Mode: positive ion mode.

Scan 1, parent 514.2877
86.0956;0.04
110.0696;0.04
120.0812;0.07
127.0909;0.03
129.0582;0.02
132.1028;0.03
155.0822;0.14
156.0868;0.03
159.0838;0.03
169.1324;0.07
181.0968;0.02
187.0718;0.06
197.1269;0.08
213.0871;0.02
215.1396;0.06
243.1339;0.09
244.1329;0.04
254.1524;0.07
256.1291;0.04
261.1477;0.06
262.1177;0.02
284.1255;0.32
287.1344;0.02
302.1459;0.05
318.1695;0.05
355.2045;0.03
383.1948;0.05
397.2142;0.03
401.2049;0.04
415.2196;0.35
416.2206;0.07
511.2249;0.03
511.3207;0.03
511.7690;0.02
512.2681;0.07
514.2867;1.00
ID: Fragment formulas: 415.2196 C18H31N4O7+, 243.1339 C11H19N2O4+, 215.1396 C10H19N2O3+, 187.0718 C7H11N2O4+, 155.0822 C7H11N2O2+, 120.0812 C8H10N+. Likely formula C23H39N5O8 ([M+H]+, ion C23H40N5O8+). Confidence 0.91. tR 144 s.
Candidates for C23H39N5O8 [M+H]+, with the chance of each: CC(C)CC(NC(=O)C(CCC(=O)O)NC(=O)CNC(=O)C1CCCN1C(=O)C(N)C(C)C)C(=O)O (in silico) 0.07; CCC(C)C(NC(=O)C(CCC(=O)O)NC(=O)CNC(=O)C1CCCN1C(=O)C(N)C(C)C)C(=O)O (in silico) 0.04; none of these 0.89

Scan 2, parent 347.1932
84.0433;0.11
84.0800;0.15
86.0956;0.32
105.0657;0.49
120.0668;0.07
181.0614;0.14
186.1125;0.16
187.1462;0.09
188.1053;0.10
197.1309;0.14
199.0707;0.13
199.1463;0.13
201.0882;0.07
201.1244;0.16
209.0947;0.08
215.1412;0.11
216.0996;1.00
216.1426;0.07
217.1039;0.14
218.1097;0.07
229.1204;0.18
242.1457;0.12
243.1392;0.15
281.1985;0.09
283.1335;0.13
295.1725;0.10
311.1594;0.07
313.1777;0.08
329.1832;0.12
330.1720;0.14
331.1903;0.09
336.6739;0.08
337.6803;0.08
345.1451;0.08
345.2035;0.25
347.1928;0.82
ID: Fragments: 201.1244 C9H17N2O3+, 186.1125 C9H16NO3+, 181.0614 C8H9N2O3+, 105.0657 C3H9N2O2+, 86.0956 C5H12N+, 84.0800 C5H10N+. Likely formula C14H26N4O6 ([M+H]+, ion C14H27N4O6+). Confidence 0.93. tR 102 s.

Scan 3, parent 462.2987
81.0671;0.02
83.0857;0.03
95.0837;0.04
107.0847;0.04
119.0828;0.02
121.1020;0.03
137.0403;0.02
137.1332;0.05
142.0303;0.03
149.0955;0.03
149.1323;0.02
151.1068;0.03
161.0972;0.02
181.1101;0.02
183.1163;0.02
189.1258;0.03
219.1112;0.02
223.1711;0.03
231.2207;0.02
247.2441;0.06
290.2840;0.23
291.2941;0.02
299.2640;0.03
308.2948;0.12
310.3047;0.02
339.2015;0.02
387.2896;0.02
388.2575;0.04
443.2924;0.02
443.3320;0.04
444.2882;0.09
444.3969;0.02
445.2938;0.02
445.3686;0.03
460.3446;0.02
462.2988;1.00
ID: Fragments: 308.2948 C20H38NO+, 290.2840 C20H36N+. Composition C23H45NO6P+; not identified further. Confidence 0.92. tR 448 s.

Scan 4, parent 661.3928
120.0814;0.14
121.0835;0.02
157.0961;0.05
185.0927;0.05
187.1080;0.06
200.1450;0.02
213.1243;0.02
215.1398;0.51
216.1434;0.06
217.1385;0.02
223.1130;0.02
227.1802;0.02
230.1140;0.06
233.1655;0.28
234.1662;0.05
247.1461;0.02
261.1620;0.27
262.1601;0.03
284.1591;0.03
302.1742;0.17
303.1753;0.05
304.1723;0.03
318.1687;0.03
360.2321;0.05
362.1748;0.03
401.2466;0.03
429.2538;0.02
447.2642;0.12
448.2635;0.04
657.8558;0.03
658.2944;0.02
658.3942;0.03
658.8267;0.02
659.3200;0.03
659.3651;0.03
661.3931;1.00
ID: Fragments: 233.1655 C14H21N2O+, 215.1398 C10H19N2O3+, 187.1080 C8H15N2O3+, 120.0814 C8H10N+. Likely formula C33H52N6O8 ([M+H]+, ion C33H53N6O8+). Likely class: Polypeptides. Confidence 0.95. tR 210 s.
Candidates for C33H52N6O8 [M+H]+, with the chance of each: CC(C)CC(NC(=O)C(N)Cc1ccccc1)C(=O)NC(C(=O)NC(CO)C(=O)N1CCCC1C(=O)NC(C(=O)O)C(C)C)C(C)C (in silico) 0.09; CCC(C)C(NC(=O)C(N)Cc1ccccc1)C(=O)NC(C(=O)NC(CO)C(=O)N1CCCC1C(=O)NC(C(=O)O)C(C)C)C(C)C (in silico) 0.05; none of these 0.86

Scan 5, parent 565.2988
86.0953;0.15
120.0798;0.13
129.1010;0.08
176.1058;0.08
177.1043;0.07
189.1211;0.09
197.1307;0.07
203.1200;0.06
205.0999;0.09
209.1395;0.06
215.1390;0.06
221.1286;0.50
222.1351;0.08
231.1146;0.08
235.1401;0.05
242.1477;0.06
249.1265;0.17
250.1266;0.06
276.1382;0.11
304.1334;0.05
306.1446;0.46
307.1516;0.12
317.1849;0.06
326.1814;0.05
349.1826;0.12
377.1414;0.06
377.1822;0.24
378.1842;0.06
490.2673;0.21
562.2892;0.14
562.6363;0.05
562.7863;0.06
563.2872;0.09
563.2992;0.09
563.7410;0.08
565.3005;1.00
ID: Assigned ions: 490.2673 C24H36N5O6+, 377.1822 C18H25N4O5+, 349.1826 C12H25N6O6+, 306.1446 C15H20N3O4+, 276.1382 C19H18NO+, 221.1286 C12H17N2O2+. Likely formula C26H40N6O8 ([M+H]+, ion C26H41N6O8+). Confidence 0.94. tR 165 s.

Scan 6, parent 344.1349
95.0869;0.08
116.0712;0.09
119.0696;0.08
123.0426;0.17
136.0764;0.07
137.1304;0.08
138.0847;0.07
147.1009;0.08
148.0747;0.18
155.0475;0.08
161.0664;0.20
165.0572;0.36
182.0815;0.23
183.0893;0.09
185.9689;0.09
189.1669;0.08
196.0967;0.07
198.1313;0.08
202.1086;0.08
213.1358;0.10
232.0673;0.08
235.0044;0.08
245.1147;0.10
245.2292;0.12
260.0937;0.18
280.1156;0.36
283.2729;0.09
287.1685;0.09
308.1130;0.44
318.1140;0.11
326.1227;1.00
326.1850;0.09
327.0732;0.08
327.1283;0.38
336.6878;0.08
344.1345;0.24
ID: Fragment formulas: 326.1227 C15H20NO7+, 308.1130 C15H18NO6+, 182.0815 C9H12NO3+, 116.0712 C5H10NO2+. Composition C15H22NO8+; not identified further. Confidence 0.92. tR 44 s.

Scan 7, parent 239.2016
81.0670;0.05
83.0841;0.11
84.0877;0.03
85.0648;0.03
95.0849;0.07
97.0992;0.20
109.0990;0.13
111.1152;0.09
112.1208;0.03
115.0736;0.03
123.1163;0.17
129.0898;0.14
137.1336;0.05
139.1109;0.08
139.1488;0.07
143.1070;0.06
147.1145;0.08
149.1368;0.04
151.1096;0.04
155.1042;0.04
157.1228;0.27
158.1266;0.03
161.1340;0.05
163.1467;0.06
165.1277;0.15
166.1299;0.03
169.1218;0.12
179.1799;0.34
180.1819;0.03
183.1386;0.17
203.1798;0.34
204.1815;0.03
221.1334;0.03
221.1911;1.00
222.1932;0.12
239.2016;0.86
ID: Fragment formulas: 221.1911 C15H25O+, 203.1798 C15H23+. Likely formula C15H26O2 ([M+H]+, ion C15H27O2+). Confidence 0.95. tR 489 s.

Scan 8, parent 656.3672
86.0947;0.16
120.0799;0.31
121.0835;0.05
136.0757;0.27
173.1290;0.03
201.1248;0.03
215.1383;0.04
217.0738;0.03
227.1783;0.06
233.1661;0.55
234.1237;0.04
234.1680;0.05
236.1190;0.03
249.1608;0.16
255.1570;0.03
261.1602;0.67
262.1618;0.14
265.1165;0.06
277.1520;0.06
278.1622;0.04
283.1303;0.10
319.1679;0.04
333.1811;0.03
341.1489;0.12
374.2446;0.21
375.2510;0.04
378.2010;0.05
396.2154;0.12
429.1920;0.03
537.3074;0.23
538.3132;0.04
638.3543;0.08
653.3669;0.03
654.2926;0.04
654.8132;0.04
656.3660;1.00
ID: Likely formula C34H49N5O8 ([M+H]+, ion C34H50N5O8+). Confidence 0.97. tR 219 s.
Candidates for C34H49N5O8 [M+H]+, with the chance of each: CC(C)CC(NC(=O)C(N)Cc1ccccc1)C(=O)NC(CC(C)C)C(=O)NC(Cc1ccc(O)cc1)C(=O)NC(C(=O)O)C(C)O (in silico) 0.11; none of these 0.89

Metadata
Organism: Mus musculus
MS platform: maXis
Study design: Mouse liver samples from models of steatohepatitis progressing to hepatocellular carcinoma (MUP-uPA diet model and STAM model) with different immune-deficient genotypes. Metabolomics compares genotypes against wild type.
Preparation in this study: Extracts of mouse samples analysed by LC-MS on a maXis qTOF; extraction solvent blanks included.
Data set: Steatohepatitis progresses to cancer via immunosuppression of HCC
Keywords: HCC, NAFLD, NASH
MassIVE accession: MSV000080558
